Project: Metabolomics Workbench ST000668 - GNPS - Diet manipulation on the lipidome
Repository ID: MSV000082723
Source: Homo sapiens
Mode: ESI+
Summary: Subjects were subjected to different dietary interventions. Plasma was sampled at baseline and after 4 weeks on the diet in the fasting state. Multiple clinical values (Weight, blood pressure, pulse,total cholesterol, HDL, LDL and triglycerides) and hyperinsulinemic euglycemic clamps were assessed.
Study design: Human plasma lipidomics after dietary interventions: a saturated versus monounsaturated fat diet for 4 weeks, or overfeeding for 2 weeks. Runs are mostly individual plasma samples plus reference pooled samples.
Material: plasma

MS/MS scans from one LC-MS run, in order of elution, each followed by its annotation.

{"spectrum_id": 1, "precursor": 890.7747, "precursor_charge": "1+", "rt_s": 556, "peaks": [[261.2209,7,"C18H29O+"],[573.4857,16,"C37H65O4+"],[575.5009,7,"C37H67O4+"],[577.5172,15,"C37H69O4+"],[589.4794,5,"C37H65O5+"],[599.5013,21],[613.4796,8],[615.4937,2],[837.7288,4,"C55H97O5+ loss of 2 H2O + NH3"],[855.7377,100,"C55H99O6+ loss of H2O + NH3"],[869.7181,14],[886.7442,5],[890.7757,40,"precursor"]]}
Result: Ion C55H104NO7+, likely [M+NH4]+ of C55H100O7; structure open. Class: Glycerolipids. (p = 0.96)

{"spectrum_id": 2, "precursor": 647.5731, "precursor_charge": "1+", "rt_s": 566, "peaks": [[133.1006,1],[135.1165,1],[145.1013,2,"C11H13+"],[147.1169,2,"C11H15+"],[149.1313,1],[159.1163,3,"C12H15+"],[161.1323,1],[173.1321,1],[175.1474,1],[241.1942,1],[247.2412,1],[255.2102,1],[279.2303,7,"C18H31O2+"],[359.2928,3,"C24H39O2+"],[367.3347,41,"C27H43+"],[369.3502,21,"C27H45+"],[371.2907,1],[385.3063,1],[647.5724,100,"precursor"]]}
Result: [M+H]+ of CE 18:3, C45H74O2. (p = 0.92)

{"spectrum_id": 3, "precursor": 888.7602, "precursor_charge": "1+", "rt_s": 567, "peaks": [[277.2155,10,"C18H29O2+"],[577.5160,28,"C37H69O4+"],[589.4795,27,"C37H65O5+"],[591.4945,4],[601.5143,2],[615.4958,37,"C39H67O5+"],[721.6190,5],[723.6288,4],[764.6860,20],[774.6707,12],[853.7202,4],[871.7325,100,"C55H99O7+ loss of NH3"],[888.7595,55,"precursor"]]}
Result: Ion C55H102NO7+, likely [M+NH4]+ of C55H98O7; structure open. (p = 0.98)

{"spectrum_id": 4, "precursor": 429.3718, "precursor_charge": "1+", "rt_s": 584, "peaks": [[57.0747,5],[133.1020,3,"C10H13+"],[135.0836,2],[137.0972,5],[149.0943,13],[163.1083,5],[163.1200,7],[165.0907,65,"C10H13O2+"],[177.0878,9],[189.1261,4,"C13H17O+"],[191.1055,5,"C12H15O2+"],[201.1400,10],[215.1396,4],[429.3710,100,"precursor"]]}
Result: Composition C29H49O2+; not identified further. (p = 0.97)

{"spectrum_id": 5, "precursor": 758.5662, "precursor_charge": "1+", "rt_s": 587, "peaks": [[124.9993,1],[184.0725,33,"C5H15NO4P+"],[325.2102,1],[329.2132,2],[367.3344,22,"C27H43+"],[369.3494,1,"C27H45+"],[370.3538,1],[449.3324,1],[469.3641,2,"C24H54O6P+"],[515.4089,5],[532.4304,1],[624.5188,1],[680.5660,1],[693.5542,4],[753.5777,8],[753.6821,11],[758.5657,100,"precursor"]]}
Result: Level 3: PC 34:2 | C42H80NO8P | [M+H]+.

{"spectrum_id": 6, "precursor": 786.5960, "precursor_charge": "1+", "rt_s": 588, "peaks": [[184.0722,52,"C5H15NO4P+"],[367.3340,5,"C27H43+"],[693.5541,2],[753.5735,2],[753.6812,7],[758.5642,66,"C42H81NO8P+ loss of C2H4"],[760.5779,67],[786.5964,100,"precursor"]]}
Result: Lipid: PC 36:2 (C44H84NO8P, [M+H]+).

{"spectrum_id": 7, "precursor": 870.7523, "precursor_charge": "1+", "rt_s": 612, "peaks": [[243.2096,1],[261.2198,1,"C18H29O+"],[313.2720,1,"C19H37O3+"],[337.2713,1,"C21H37O3+"],[339.2879,1],[549.4843,5,"C35H65O4+"],[551.4976,2],[561.4818,1],[571.4682,5,"C37H63O4+"],[573.4844,18,"C37H65O4+"],[575.4996,21,"C37H67O4+"],[577.5138,2],[597.4841,15,"C39H65O4+"],[599.4990,9,"C39H67O4+"],[601.5146,3,"C39H69O4+"],[603.5289,1],[625.5137,1],[835.7102,1,"C55H95O5+ loss of H2O + NH3"],[853.7225,13,"C55H97O6+ loss of NH3"],[858.7455,3],[867.9590,1],[870.7459,100,"precursor"]]}
Result: [M+NH4]+ of TG 52:5, C55H96O6 (rule-based lipid annotation).

{"spectrum_id": 8, "precursor": 928.8304, "precursor_charge": "1+", "rt_s": 628, "peaks": [[269.2258,2],[287.2350,3],[339.2891,3],[341.3033,2],[575.4997,2],[577.5155,12,"C37H69O4+"],[601.5134,4],[603.5322,47,"C39H71O4+"],[605.5445,2],[623.5008,8],[625.5154,20],[627.5308,10,"C41H71O4+"],[629.5434,2],[651.5278,9],[907.7652,14],[916.3322,2],[924.7956,100],[928.8244,98,"precursor"]]}
Result: [M+NH4]+ of TG 56:4, C59H106O6 (rule-based lipid annotation). Sum composition; the individual chains are not resolved.

{"spectrum_id": 9, "precursor": 369.3504, "precursor_charge": "1+", "rt_s": 647, "peaks": [[81.0711,3],[95.0864,3,"C7H11+"],[109.1016,3,"C8H13+"],[119.0854,3,"C9H11+"],[121.1011,3,"C9H13+"],[133.1010,4,"C10H13+"],[135.1168,7,"C10H15+"],[147.1168,13,"C11H15+"],[149.1322,5,"C11H17+"],[161.1323,14,"C12H17+"],[175.1477,6,"C13H19+"],[189.1631,3,"C14H21+"],[201.1631,3,"C15H21+"],[203.1789,3,"C15H23+"],[215.1788,4,"C16H23+"],[229.1942,2,"C17H25+"],[233.2258,3,"C17H29+"],[243.2102,4,"C18H27+"],[257.2258,3,"C19H29+"],[259.2413,4,"C19H31+"],[287.2728,3,"C21H35+ loss of C6H10"],[369.3507,100,"precursor"]]}
Result: Composition C27H45+; not identified further. (p = 1.00)

{"spectrum_id": 10, "precursor": 369.3509, "precursor_charge": "1+", "rt_s": 666, "peaks": [[81.0713,2],[95.0865,3],[109.1018,2,"C8H13+"],[119.0857,3,"C9H11+"],[121.1014,2,"C9H13+"],[133.1011,3,"C10H13+"],[135.1169,6,"C10H15+"],[147.1168,11,"C11H15+"],[149.1321,4,"C11H17+"],[161.1323,12,"C12H17+"],[175.1477,5,"C13H19+"],[189.1633,3,"C14H21+"],[201.1631,2,"C15H21+"],[203.1788,3,"C15H23+"],[215.1788,4,"C16H23+"],[229.1943,2,"C17H25+"],[233.2253,2,"C17H29+"],[243.2100,4,"C18H27+"],[257.2256,3,"C19H29+"],[259.2410,3,"C19H31+"],[287.2724,3,"C21H35+ loss of C6H10"],[369.3504,100,"precursor"]]}
Result: Composition C27H45+; not identified further. (p = 1.00)

{"spectrum_id": 11, "precursor": 760.5833, "precursor_charge": "1+", "rt_s": 672, "peaks": [[184.0719,57,"C5H15NO4P+"],[391.2822,2],[413.2641,20,"C19H42O7P+"],[758.5637,100],[760.5787,51,"precursor"]]}
Result: Lipid: PC 34:1 (C42H82NO8P, [M+H]+).

{"spectrum_id": 12, "precursor": 758.5639, "precursor_charge": "1+", "rt_s": 691, "peaks": [[184.0725,36,"C5H15NO4P+"],[413.2642,29,"C19H42O7P+"],[478.3858,49],[758.5628,100,"precursor"]]}
Result: Lipid: PC 34:2 (C42H80NO8P, [M+H]+).

{"spectrum_id": 13, "precursor": 760.5794, "precursor_charge": "1+", "rt_s": 700, "peaks": [[184.0722,28,"C5H15NO4P+"],[185.0758,2],[383.3295,35,"C27H43O+"],[760.5792,100,"precursor"]]}
Result: Fragments are those of a phosphatidylcholine. Mass fits PC 34:1, C42H82NO8P, as [M+H]+.
